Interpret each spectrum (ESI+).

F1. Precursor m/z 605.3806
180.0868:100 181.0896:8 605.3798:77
No annotation. Observed at 9.6 min.

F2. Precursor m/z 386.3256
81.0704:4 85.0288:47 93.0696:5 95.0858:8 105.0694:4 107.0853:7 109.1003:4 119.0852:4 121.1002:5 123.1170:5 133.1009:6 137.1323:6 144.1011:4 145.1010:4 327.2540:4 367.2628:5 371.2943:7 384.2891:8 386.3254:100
[M+H]+ of CAR 15:0, C22H43NO4 (rule-based lipid annotation). Observed at 9.6 min.
Peak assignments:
  386.3254: C22H44NO4+ (precursor)
  327.2540: C19H35O4+ loss of C3H9N
  145.1010: C11H13+
  144.1011: C7H14NO2+
  133.1009: C10H13+
  119.0852: C9H11+
  109.1003: C8H13+
  107.0853: C8H11+
  105.0694: C8H9+
  95.0858: C7H11+
  93.0696: C7H9+
  85.0288: C4H5O2+
  81.0704: C6H9+

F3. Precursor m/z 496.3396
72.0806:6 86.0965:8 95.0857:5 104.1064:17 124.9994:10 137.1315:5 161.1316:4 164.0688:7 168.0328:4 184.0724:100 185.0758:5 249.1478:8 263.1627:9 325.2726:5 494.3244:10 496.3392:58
Level 3: LPC 16:0 | C24H50NO7P | [M+H]+. Observed at 9.6 min.
Peak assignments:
  496.3392: C24H51NO7P+ (precursor)
  325.2726: C20H37O3+ loss of C4H14NO4P
  263.1627: C16H23O3+
  249.1478: C15H21O3+
  184.0724: C5H15NO4P+
  124.9994: C2H6O4P+
  104.1064: C5H14NO+
  95.0857: C7H11+
  86.0965: C5H12N+
  72.0806: C4H10N+

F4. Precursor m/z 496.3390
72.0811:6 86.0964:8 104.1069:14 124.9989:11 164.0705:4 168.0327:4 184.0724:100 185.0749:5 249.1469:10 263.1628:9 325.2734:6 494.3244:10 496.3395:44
Fragments are those of a lysophosphatidylcholine. Mass fits LPC 16:0, C24H50NO7P, as [M+H]+. Observed at 9.5 min.
Peak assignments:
  496.3395: C24H51NO7P+ (precursor)
  325.2734: C20H37O3+ loss of C4H14NO4P
  263.1628: C16H23O3+
  249.1469: C15H21O3+
  184.0724: C5H15NO4P+
  164.0705: C9H10NO2+
  124.9989: C2H6O4P+
  104.1069: C5H14NO+
  86.0964: C5H12N+
  72.0811: C4H10N+

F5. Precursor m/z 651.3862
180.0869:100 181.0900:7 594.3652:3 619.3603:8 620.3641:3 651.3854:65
No confident match or formula. Observed at 9.6 min.

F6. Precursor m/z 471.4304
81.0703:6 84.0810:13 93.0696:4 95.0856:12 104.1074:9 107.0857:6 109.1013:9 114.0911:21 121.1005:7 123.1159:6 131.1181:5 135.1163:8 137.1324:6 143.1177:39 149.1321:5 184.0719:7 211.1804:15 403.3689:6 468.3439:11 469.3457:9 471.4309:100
Ion C31H55N2O+, likely [M+H]+ of C31H54N2O; structure open. Estimated probability 0.98. Observed at 9.4 min.
Peak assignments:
  471.4309: C31H55N2O+ (precursor)
  403.3689: C26H47N2O+ loss of C5H8
  211.1804: C12H23N2O+
  149.1321: C11H17+
  143.1177: C7H15N2O+
  131.1181: C6H15N2O+
  114.0911: C6H12NO+
  109.1013: C8H13+
  107.0857: C8H11+
  104.1074: C5H14NO+
  95.0856: C7H11+
  93.0696: C7H9+
  84.0810: C5H10N+
  81.0703: C6H9+

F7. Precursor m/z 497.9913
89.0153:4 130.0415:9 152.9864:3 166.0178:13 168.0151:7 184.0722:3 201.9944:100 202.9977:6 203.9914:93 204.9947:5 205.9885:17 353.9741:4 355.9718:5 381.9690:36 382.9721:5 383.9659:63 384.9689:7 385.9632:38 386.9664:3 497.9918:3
No annotation. Observed at 9.7 min.

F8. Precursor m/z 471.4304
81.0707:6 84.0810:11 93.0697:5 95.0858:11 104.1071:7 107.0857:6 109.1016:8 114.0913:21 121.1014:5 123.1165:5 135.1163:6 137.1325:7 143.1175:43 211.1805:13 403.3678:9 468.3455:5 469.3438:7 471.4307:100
Ion C31H55N2O+, likely [M+H]+ of C31H54N2O; structure open. Estimated probability 0.98. Observed at 9.5 min.
Peak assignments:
  471.4307: C31H55N2O+ (precursor)
  403.3678: C26H47N2O+ loss of C5H8
  211.1805: C12H23N2O+
  143.1175: C7H15N2O+
  114.0913: C6H12NO+
  109.1016: C8H13+
  107.0857: C8H11+
  104.1071: C5H14NO+
  95.0858: C7H11+
  93.0697: C7H9+
  84.0810: C5H10N+
  81.0707: C6H9+

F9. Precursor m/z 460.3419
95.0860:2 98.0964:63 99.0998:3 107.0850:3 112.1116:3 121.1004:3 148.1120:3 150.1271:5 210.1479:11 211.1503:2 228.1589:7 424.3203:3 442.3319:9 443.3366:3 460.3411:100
Composition C28H46NO4+; not identified further. Estimated probability 1.00. Observed at 9.7 min.
Peak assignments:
  460.3411: C28H46NO4+ (precursor)
  442.3319: C28H44NO3+ loss of H2O
  424.3203: C28H42NO2+ loss of 2 H2O
  228.1589: C12H22NO3+
  210.1479: C12H20NO2+
  150.1271: C10H16N+
  112.1116: C7H14N+
  107.0850: C8H11+
  98.0964: C6H12N+

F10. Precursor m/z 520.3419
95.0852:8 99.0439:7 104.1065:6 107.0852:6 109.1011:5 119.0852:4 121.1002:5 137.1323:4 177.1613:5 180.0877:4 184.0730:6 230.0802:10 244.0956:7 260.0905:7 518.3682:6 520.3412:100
Level 3: LPC 18:2 | C26H50NO7P | [M+H]+. The chain is known only by its carbons and double bonds. Observed at 9.6 min.
Peak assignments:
  520.3412: C26H51NO7P+ (precursor)
  184.0730: C5H15NO4P+
  119.0852: C9H11+
  109.1011: C8H13+
  107.0852: C8H11+
  104.1065: C5H14NO+
  99.0439: C5H7O2+
  95.0852: C7H11+

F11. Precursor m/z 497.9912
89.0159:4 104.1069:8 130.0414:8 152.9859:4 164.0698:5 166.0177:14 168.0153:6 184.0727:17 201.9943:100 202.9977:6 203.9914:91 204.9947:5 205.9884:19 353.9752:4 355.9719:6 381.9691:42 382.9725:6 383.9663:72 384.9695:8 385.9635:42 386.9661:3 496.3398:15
Unassigned. Observed at 9.7 min.

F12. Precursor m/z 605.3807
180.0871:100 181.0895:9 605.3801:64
No annotation. Observed at 9.6 min.

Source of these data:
Organism: Tethya (sponge)
Study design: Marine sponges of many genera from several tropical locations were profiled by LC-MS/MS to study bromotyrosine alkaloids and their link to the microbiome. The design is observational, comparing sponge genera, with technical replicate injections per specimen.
Sample metadata: material: frozen sponge tissue; extract: dichloromethane-methanol (1:1); setting: Solomon Islands; method: C18 reversed phase, positive ESI, Bruker ImpactII Qq-TOF
Dataset: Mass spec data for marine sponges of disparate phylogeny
